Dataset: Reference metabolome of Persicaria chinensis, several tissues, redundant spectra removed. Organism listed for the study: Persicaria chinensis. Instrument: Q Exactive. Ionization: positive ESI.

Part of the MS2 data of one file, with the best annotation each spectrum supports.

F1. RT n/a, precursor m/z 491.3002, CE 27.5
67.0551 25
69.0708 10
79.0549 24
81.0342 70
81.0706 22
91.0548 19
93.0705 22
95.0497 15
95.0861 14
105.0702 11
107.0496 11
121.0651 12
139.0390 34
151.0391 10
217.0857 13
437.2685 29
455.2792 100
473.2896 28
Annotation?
The ion is C28H43O7+. Confidence 0.99.
Peak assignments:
  67.0551: C5H7+
  69.0708: C5H9+
  79.0549: C6H7+
  81.0342: C5H5O+
  81.0706: C6H9+
  91.0548: C7H7+
  93.0705: C7H9+
  95.0497: C6H7O+
  95.0861: C7H11+
  105.0702: C8H9+
  107.0496: C7H7O+
  121.0651: C8H9O+
  139.0390: C7H7O3+
  151.0391: C8H7O3+
  217.0857: C13H13O3+
  437.2685: C28H37O4+ loss of 3 H2O
  455.2792: C28H39O5+ loss of 2 H2O
  473.2896: C28H41O6+ loss of H2O

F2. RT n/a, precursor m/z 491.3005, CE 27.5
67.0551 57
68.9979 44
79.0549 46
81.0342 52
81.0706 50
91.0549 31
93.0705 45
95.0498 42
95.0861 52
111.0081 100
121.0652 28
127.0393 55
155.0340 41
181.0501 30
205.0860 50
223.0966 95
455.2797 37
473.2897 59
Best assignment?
The ion is C28H43O7+. Confidence 0.98.
Peak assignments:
  67.0551: C5H7+
  68.9979: C3HO2+
  79.0549: C6H7+
  81.0342: C5H5O+
  81.0706: C6H9+
  91.0549: C7H7+
  93.0705: C7H9+
  95.0498: C6H7O+
  95.0861: C7H11+
  111.0081: C5H3O3+
  121.0652: C8H9O+
  127.0393: C6H7O3+
  155.0340: C7H7O4+
  181.0501: C9H9O4+
  205.0860: C12H13O3+
  223.0966: C12H15O4+
  455.2797: C28H39O5+ loss of 2 H2O
  473.2897: C28H41O6+ loss of H2O

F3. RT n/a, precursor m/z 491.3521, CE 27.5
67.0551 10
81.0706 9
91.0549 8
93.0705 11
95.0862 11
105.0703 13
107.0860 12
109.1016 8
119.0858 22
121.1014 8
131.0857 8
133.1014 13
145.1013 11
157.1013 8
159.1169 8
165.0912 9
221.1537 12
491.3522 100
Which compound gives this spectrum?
The ion is C33H47O3+. Confidence 0.95.
Peak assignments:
  67.0551: C5H7+
  81.0706: C6H9+
  91.0549: C7H7+
  93.0705: C7H9+
  95.0862: C7H11+
  105.0703: C8H9+
  107.0860: C8H11+
  109.1016: C8H13+
  119.0858: C9H11+
  121.1014: C9H13+
  131.0857: C10H11+
  133.1014: C10H13+
  145.1013: C11H13+
  157.1013: C12H13+
  159.1169: C12H15+
  165.0912: C10H13O2+
  221.1537: C14H21O2+
  491.3522: precursor
